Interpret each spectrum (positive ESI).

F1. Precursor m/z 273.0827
69.009[3];69.034[4] = C4H5O+;86.035[100];113.046[47];144.040[4];153.041[4];157.035[19] = C4H5N4O3+;185.067[3];200.066[11] = C7H10N3O4+ (C2H3NO2 lost);229.093[10] = C8H13N4O4+ (CO2 lost)
ID: Likely formula C9H12N4O6 ([M+H]+, ion C9H13N4O6+). Estimated probability 0.99. It comes off at 1.1 min.

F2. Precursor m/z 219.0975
84.045[100] = C4H6NO+;90.055[94] = C3H8NO2+;93.034[5];102.055[4] = C4H8NO2+ (piece *CCC(N)C(=O)O);121.028[5];128.071[6] = C6H10NO2+ (C2H5NO3 lost);130.050[40] = C5H8NO3+ (C3H7NO2 lost);156.065[50] = C7H10NO3+ (CH5NO2 lost);202.071[22] = C8H12NO5+ (NH3 lost);219.097[9] = precursor
ID: [M+H]+ of Gamma-Glutamylalanine (C8H14N2O5); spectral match. CC(NC(=O)CCC(N)C(=O)O)C(=O)O. It comes off at 1.1 min.

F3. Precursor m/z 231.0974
70.066[37] = C4H8N+;86.035[18];88.040[45] = C3H6NO2+;90.055[37] = C3H8NO2+;98.035[34];116.071[100] = C5H10NO2+;171.076[33] = C7H11N2O3+ (C2H4O2 lost);185.092[24] = C8H13N2O3+ (CH2O2 lost);196.060[65] = C9H10NO4+ (H2O + NH3 lost);231.098[22] = precursor
ID: The ion is C9H15N2O5+. Likely class: Carboxylic acids and derivatives. Estimated probability 1.00. It comes off at 1.1 min.

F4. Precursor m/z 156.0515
71.025[6] = C2H3N2O+ (C2H3N3O lost);86.035[11];87.019[8] = C2H3N2O2+ (C2H3N3 lost);88.051[5];111.030[41];113.046[19];114.030[45] = C3H4N3O2+ (CH2N2 lost);138.041[7];139.025[4] = C4H3N4O2+ (NH3 lost);156.051[100] = precursor
ID: Likely formula C4H5N5O2 ([M+H]+, ion C4H6N5O2+). Estimated probability 0.99. It comes off at 1.1 min.
Possible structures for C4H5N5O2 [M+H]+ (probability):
  2,4-diamino-5-nitroso-1H-pyrimidin-6-one, Nc1nc(N)c(N=O)c(=O)[nH]1 0.45
  Nc1nc(O)nc(NC=O)n1 (in silico) 0.08
  4-amino-6-oxo-1H-1,3,5-triazine-2-carboxamide, NC(=O)c1nc(N)nc(=O)[nH]1 0.04
  1-(2,5-dioxoimidazolidin-4-ylidene)guanidine, N=C(N)N=C1NC(=O)NC1=O 0.03
  other 0.40

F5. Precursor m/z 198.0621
86.035[30];109.051[21] = C4H5N4+ (C2H3NO3 lost);110.035[22] = C4H4N3O+ (C2H4N2O2 lost);112.051[23] = C4H6N3O+ (C2H2N2O2 lost);137.046[79] = C5H5N4O+ (CH3NO2 lost);142.072[73];152.057[100] = C5H6N5O+ (CH2O2 lost);154.072[67] = C5H8N5O+ (CO2 lost);180.051[93] = C6H6N5O2+ (H2O lost);198.062[82] = precursor
ID: Likely formula C6H7N5O3 ([M+H]+, ion C6H8N5O3+). Estimated probability 0.82. It comes off at 1.2 min.
Possible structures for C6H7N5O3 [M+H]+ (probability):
  CN1C(=O)NC2=NNC=NC2(O)C1=O 0.10
  Nc1nc(=O)c2c([nH]1)NC(O)C(=O)N2 (in silico) 0.07
  NC1=NC2=NCC(=O)NC2(O)C(=O)N1 (in silico) 0.05
  other 0.78

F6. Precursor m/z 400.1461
177.063[3];178.072[12];192.088[8];194.067[11] = C7H8N5O2+;202.073[3];220.083[39] = C9H10N5O2+;238.093[100] = C9H12N5O3+
ID: Likely formula C15H21N5O8 ([M+H]+, ion C15H22N5O8+). Estimated probability 0.99. It comes off at 1.2 min.
Possible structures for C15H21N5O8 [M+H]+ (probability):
  biopterin-a-glucoside, CC(OC1OC(CO)C(O)C(O)C1O)C(O)c1cnc2nc(N)[nH]c(=O)c2n1 0.13
  other 0.87

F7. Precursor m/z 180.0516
110.035[4] = C4H4N3O+ (C2H2N2O lost);125.046[2] = C4H5N4O+ (C2HNO lost);135.030[4] = C5H3N4O+ (CH3NO lost);137.046[17] = C5H5N4O+ (HNCO lost);143.046[3];152.057[7] = C5H6N5O+ (CO lost);153.041[5] = C5H5N4O2+ (HCN lost);163.025[8];164.057[2];180.052[100] = precursor
ID: The ion is C6H6N5O2+. Estimated probability 1.00. It comes off at 1.3 min.

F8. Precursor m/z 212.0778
110.035[8] = C4H4N3O+;112.051[11] = C4H6N3O+;135.030[9] = C5H3N4O+ (C2H7NO2 lost);137.046[82] = C5H5N4O+ (C2H5NO2 lost);151.062[6] = C6H7N4O+ (CH3NO2 lost);152.057[99] = C5H6N5O+ (C2H4O2 lost);153.041[8] = C5H5N4O2+ (C2H5NO lost);180.051[100] = C6H6N5O2+ (CH4O lost);184.083[7] = C6H10N5O2+ (CO lost);212.078[42] = precursor
ID: The ion is C7H10N5O3+. Estimated probability 1.00. It comes off at 1.3 min.

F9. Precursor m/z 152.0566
92.900[1];109.051[1] = C4H5N4+ (HNCO lost);110.035[7] = C4H4N3O+ (CH2N2 lost);128.045[2];134.046[1] = C5H4N5+ (H2O lost);135.030[11] = C5H3N4O+ (NH3 lost);152.057[100] = precursor
ID: Putatively guanine (C5H5N5O, [M+H]+): N=c1nc(O)c2nc[nH]c2[nH]1 Co-elutes with F8, which gives this ion as a fragment: possibly formed in the source. It comes off at 1.3 min.

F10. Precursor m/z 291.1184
56.050[25] = C3H6N+;74.061[27] = C3H8NO+;84.045[57] = C4H6NO+;102.055[100] = C4H8NO2+;120.066[27] = C4H10NO3+;130.050[30] = C5H8NO3+;162.076[41] = C6H12NO4+;168.066[25] = C8H10NO3+;186.076[11] = C8H12NO4+;217.146[15]
ID: Likely formula C11H18N2O7 ([M+H]+, ion C11H19N2O7+). Estimated probability 0.99. It comes off at 1.3 min.
Possible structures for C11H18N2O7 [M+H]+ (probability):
  CC(=O)OCCC(NC(=O)CCC(N)C(=O)O)C(=O)O (in silico) 0.12
  other 0.88

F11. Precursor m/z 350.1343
84.045[13] = C4H6NO+;130.065[25] = C9H8N+;132.044[9] = C8H6NO+;157.076[16] = C10H9N2+;158.060[48] = C10H8NO+;159.092[6] = C10H11N2+;175.087[100] = C10H11N2O+;203.081[14] = C11H11N2O2+;204.065[8];221.092[23] = C11H13N2O3+
ID: Likely formula C16H19N3O6 ([M+H]+, ion C16H20N3O6+). Estimated probability 0.98. It comes off at 1.4 min.
Possible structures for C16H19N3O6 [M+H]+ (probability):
  NC(CCC(=O)NC(CC1C(=O)Nc2ccccc21)C(=O)O)C(=O)O (in silico) 0.14
  other 0.86

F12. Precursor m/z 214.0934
90.055[7] = C3H8NO2+;98.035[4];125.046[13] = C4H5N4O+ (C3H7NO2 lost);126.078[6];137.046[4] = C5H5N4O+ (C2H7NO2 lost);141.064[16];154.072[100] = C5H8N5O+ (C2H4O2 lost);182.067[9] = C6H8N5O2+ (CH4O lost);197.067[2];214.093[44] = precursor
ID: Likely formula C7H11N5O3 ([M+H]+, ion C7H12N5O3+). Likely class: Carboxylic acids and derivatives. Estimated probability 1.00. It comes off at 1.4 min.
Possible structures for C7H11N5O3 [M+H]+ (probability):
  COC(=O)CNc1nc(N)[nH]c(=O)c1N (in silico) 0.18
  other 0.82

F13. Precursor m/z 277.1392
56.050[11] = C3H6N+;58.066[37];74.061[13];84.045[77] = C4H6NO+;102.055[51] = C4H8NO2+;102.092[100] = C5H12NO+;130.050[26] = C5H8NO3+;148.061[12];148.097[81] = C6H14NO3+;170.081[12]
ID: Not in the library, but it fragments like gamma-Glutamylleucine (CC(C)CC(NC(=O)CCC(N)C(=O)O)C(=O)O) offset by +15.9949 = +O. So [M+H]+ of C11H20N2O6. The scaffold is a hypothesis. It comes off at 1.4 min.

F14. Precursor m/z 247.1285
55.055[3];72.081[100] = C4H10N+;84.045[51] = C4H6NO+;118.086[48] = C5H12NO2+;130.050[16] = C5H8NO3+;156.102[5] = C8H14NO2+ (C2H5NO3 lost);184.097[25] = C9H14NO3+ (CH5NO2 lost);230.102[11] = C10H16NO5+ (NH3 lost);247.129[5] = precursor
ID: The ion is C10H19N2O5+. Likely class: Carboxylic acids and derivatives. Estimated probability 1.00. It comes off at 1.4 min.

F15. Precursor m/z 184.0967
55.055[16] = C4H7+;68.050[5] = C4H6N+;72.081[65] = C4H10N+;84.045[28] = C4H6NO+;85.029[14] = C4H5O2+ (C5H9NO lost);110.097[30] = C7H12N+ (C2H2O3 lost);130.050[6] = C5H8NO3+ (C4H6 lost);138.091[59] = C8H12NO+ (CH2O2 lost);156.102[100] = C8H14NO2+ (CO lost);184.097[32] = precursor
ID: The ion is C9H14NO3+. Likely class: Carboxylic acids and derivatives. May be an in-source fragment. Estimated probability 1.00. It comes off at 1.4 min.

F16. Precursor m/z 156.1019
55.055[18] = C4H7+;68.050[14] = C4H6N+ (C4H8O2 lost);72.081[100] = C4H10N+ (C4H4O2 lost);84.045[10] = C4H6NO+ (C4H8O lost);85.029[40] = C4H5O2+ (C4H9N lost);96.081[11] = C6H10N+ (C2H4O2 lost);110.097[65] = C7H12N+ (CH2O2 lost);124.076[22] = C7H10NO+ (CH4O lost);138.091[59] = C8H12NO+ (H2O lost);156.102[99] = precursor
ID: The ion is C8H14NO2+. Estimated probability 0.99. It comes off at 1.4 min.

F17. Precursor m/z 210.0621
114.066[8] = C4H8N3O+ (C3N2O2 lost);139.062[6] = C5H7N4O+ (C2HNO2 lost);142.061[9] = C5H8N3O2+ (C2N2O lost);152.032[4];167.056[100] = C6H7N4O2+ (HNCO lost);182.067[11] = C6H8N5O2+ (CO lost);192.051[3];193.035[8] = C7H5N4O3+ (NH3 lost);210.062[65] = precursor
ID: Likely formula C7H7N5O3 ([M+H]+, ion C7H8N5O3+). Estimated probability 0.98. It comes off at 1.4 min.

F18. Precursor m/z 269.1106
140.068[69] = C5H11NNaO2+;149.012[10];152.032[100] = C5H7NNaO3+;170.042[31] = C5H9NNaO4+ (C5H9NO lost);177.006[13];218.016[13];224.089[18] = C9H15NNaO4+ (CH3NO lost);233.090[13];251.100[36] = C10H16N2NaO4+ (H2O lost);269.110[61] = precursor
ID: Likely formula C10H18N2O5 ([M+Na]+, ion C10H18N2NaO5+). Likely class: Carboxylic acids and derivatives. Estimated probability 0.97. It comes off at 1.4 min.
Possible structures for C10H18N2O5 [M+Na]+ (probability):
  gamma-glutamylvaline, CC(C)C(NC(=O)CCC(N)C(=O)O)C(=O)O 0.09
  CC(C)C(N)C(=O)OC(=O)CCC(N)C(=O)O 0.07
  other 0.84

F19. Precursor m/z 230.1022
55.055[6] = C4H7+;59.050[3];72.081[12] = C4H10N+;84.045[3];85.029[3];101.060[3];130.050[6] = C5H8NO3+;184.097[100] = C9H14NO3+ (CH2O2 lost);230.102[24] = precursor
ID: Likely formula C10H15NO5 ([M+H]+, ion C10H16NO5+). Estimated probability 0.82. It comes off at 1.5 min.
Possible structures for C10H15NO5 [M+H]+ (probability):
  CC(C)C(C(=O)O)N1C(=O)CCC1C(=O)O (in silico) 0.16
  CC(C)C(C(=O)O)N1CC(C(=O)O)CC1=O 0.05
  other 0.79

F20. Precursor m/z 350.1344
84.045[15] = C4H6NO+;130.065[26] = C9H8N+;132.045[9] = C8H6NO+;157.076[14] = C10H9N2+;158.060[46] = C10H8NO+;159.092[6] = C10H11N2+;175.087[100] = C10H11N2O+;203.081[16] = C11H11N2O2+;204.066[7] = C11H10NO3+;221.092[24] = C11H13N2O3+
ID: Likely formula C16H19N3O6 ([M+H]+, ion C16H20N3O6+). Likely class: Carboxylic acids and derivatives. Estimated probability 0.98. It comes off at 1.5 min.
Possible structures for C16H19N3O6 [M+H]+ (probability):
  NC(CCC(=O)NC(CC1C(=O)Nc2ccccc21)C(=O)O)C(=O)O (in silico) 0.14
  other 0.86

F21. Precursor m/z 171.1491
55.055[6] = C4H7+;72.045[89] = C3H6NO+ (C6H13N lost);83.086[24] = C6H11+ (C3H8N2O lost);83.092[3];89.071[100] = C3H9N2O+ (C6H10 lost);171.149[80] = precursor
ID: Likely formula C9H18N2O ([M+H]+, ion C9H19N2O+). Estimated probability 0.90. It comes off at 1.5 min.
Possible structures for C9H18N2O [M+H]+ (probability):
  3-Cyclohexyl-1,1-dimethylurea, CN(C)C(=O)NC1CCCCC1 0.28
  other 0.72

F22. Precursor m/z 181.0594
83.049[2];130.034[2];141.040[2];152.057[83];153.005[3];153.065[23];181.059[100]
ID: Unassigned. It comes off at 1.5 min.

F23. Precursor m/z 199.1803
70.022[2];72.045[9] = C3H6NO+;74.097[100] = C4H12N+;83.086[4];100.076[23] = C5H10NO+ (C6H13N lost);117.102[4];122.894[2];142.981[3];156.050[3];199.181[23] = precursor
ID: Likely formula C11H22N2O ([M+H]+, ion C11H23N2O+). Likely class: Organic carbonic acids and derivatives. Estimated probability 0.95. It comes off at 1.5 min.
Possible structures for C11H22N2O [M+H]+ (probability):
  3-cyclohexyl-1,1-diethylurea, CCN(CC)C(=O)NC1CCCCC1 0.20
  other 0.80

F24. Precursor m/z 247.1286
55.055[3];72.081[100] = C4H10N+;84.045[49] = C4H6NO+;102.055[2];118.086[51] = C5H12NO2+;130.050[16] = C5H8NO3+;156.102[6] = C8H14NO2+ (C2H5NO3 lost);184.097[25] = C9H14NO3+ (CH5NO2 lost);230.102[12] = C10H16NO5+ (NH3 lost);247.129[5] = precursor
ID: The ion is C10H19N2O5+. Estimated probability 1.00. It comes off at 1.5 min.

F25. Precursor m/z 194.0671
122.035[3] = C5H4N3O+ (C2H4N2O lost);124.050[1] = C5H6N3O+ (C2H2N2O lost);135.044[1];149.046[2] = C6H5N4O+ (CH3NO lost);151.049[1];166.072[4] = C6H8N5O+ (CO lost);167.056[18] = C6H7N4O2+ (HCN lost);177.040[8] = C7H5N4O2+ (NH3 lost);179.044[2];194.067[100] = precursor
ID: Likely formula C7H7N5O2 ([M+H]+, ion C7H8N5O2+). Likely class: Pteridines and derivatives. Estimated probability 1.00. It comes off at 1.5 min.
Possible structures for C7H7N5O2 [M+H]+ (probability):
  6-(hydroxymethyl)-2-imino-1H-pteridin-4-ol, N=c1nc(O)c2nc(CO)cnc2[nH]1 0.43
  2-amino-3-methyl-5H-pteridine-4,6-dione, Cn1c(N)nc2ncc(=O)[nH]c2c1=O 0.08
  2-amino-7-methyl-3,5-dihydropteridine-4,6-dione, Cc1nc2[nH]c(=N)nc(O)c2[nH]c1=O 0.05
  2-amino-3-methyl-8H-pteridine-4,7-dione, Cn1c(N)nc2[nH]c(=O)cnc2c1=O 0.03
  other 0.41

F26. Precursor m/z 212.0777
86.035[17];126.066[11] = C5H8N3O+ (C2H2N2O2 lost);137.046[29] = C5H5N4O+ (C2H5NO2 lost);151.061[37] = C6H7N4O+ (CH3NO2 lost);152.057[100] = C5H6N5O+ (C2H4O2 lost);153.064[11];168.088[35] = C6H10N5O+ (CO2 lost);180.052[64] = C6H6N5O2+ (CH4O lost);182.067[20] = C6H8N5O2+ (CH2O lost);212.078[29] = precursor
ID: Likely formula C7H9N5O3 ([M+H]+, ion C7H10N5O3+). Estimated probability 0.89. It comes off at 1.5 min.

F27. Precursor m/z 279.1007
56.050[29] = C3H6N+;61.011[10] = C2H5S+;84.045[68] = C4H6NO+;102.055[12] = C4H8NO2+ (piece *CCC(N)C(=O)O);104.053[100] = C4H10NS+;130.050[21] = C5H8NO3+;133.032[78] = C5H9O2S+ (piece *C(CCSC)C(=O)O);150.058[75] = C5H12NO2S+;168.065[13] = C8H10NO3+;216.069[10] = C9H14NO3S+ (CH5NO2 lost)
ID: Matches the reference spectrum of gamma-Glutamylmethionine. Formula C10H18N2O5S, ion [M+H]+, structure CSCCC(N=C(O)CCC(N)C(=O)O)C(=O)O. It comes off at 1.6 min.

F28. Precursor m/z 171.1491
55.055[7] = C4H7+;72.045[93] = C3H6NO+ (C6H13N lost);83.086[21] = C6H11+ (C3H8N2O lost);89.071[100] = C3H9N2O+ (C6H10 lost);171.149[82] = precursor
ID: Likely formula C9H18N2O ([M+H]+, ion C9H19N2O+). Estimated probability 0.91. It comes off at 1.6 min.
Possible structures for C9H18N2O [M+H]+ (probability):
  3-Cyclohexyl-1,1-dimethylurea, CN(C)C(=O)NC1CCCCC1 0.28
  other 0.72

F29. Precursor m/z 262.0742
56.050[53] = C3H6N+;61.011[47] = C2H5S+;85.028[19] = C4H5O2+;87.027[9] = C4H7S+;104.053[100] = C4H10NS+;133.032[35] = C5H9O2S+;168.065[25] = C8H10NO3+ (C2H6O2S lost);216.068[26] = C9H14NO3S+ (CH2O2 lost);217.234[34];262.073[12] = precursor
ID: The ion is C10H16NO5S+. Estimated probability 0.99. It comes off at 1.6 min.
Possible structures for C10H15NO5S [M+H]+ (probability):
  CSCCC(NC(=O)C1CCC(=O)O1)C(=O)O (in silico) 0.05
  CSCCC(NC(=O)C1=COCCO1)C(=O)O 0.05
  CSCCC(NC(=O)CCC(=O)C=O)C(=O)O (in silico) 0.04
  other 0.86

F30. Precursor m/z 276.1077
84.045[8] = C4H6NO+;96.045[8] = C5H6NO+;97.029[3];98.060[8] = C5H8NO+;109.029[5] = C6H5O2+;126.055[23] = C6H8NO2+;138.055[100] = C7H8NO2+;144.065[26] = C6H10NO3+;168.065[11] = C8H10NO3+;186.076[5] = C8H12NO4+ (C3H6O3 lost)
ID: The ion is C11H18NO7+. Estimated probability 1.00. It comes off at 1.6 min.

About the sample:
Organism: Synechococcus elongatus
Acquired on: Q Exactive HF
Preparation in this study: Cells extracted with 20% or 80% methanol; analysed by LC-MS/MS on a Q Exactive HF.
Run details: extract: 80% methanol; strain: PCC 7942; genotype: wild type
Data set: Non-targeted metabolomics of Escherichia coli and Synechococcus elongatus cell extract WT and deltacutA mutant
Tags: CutA, PII-like
Repository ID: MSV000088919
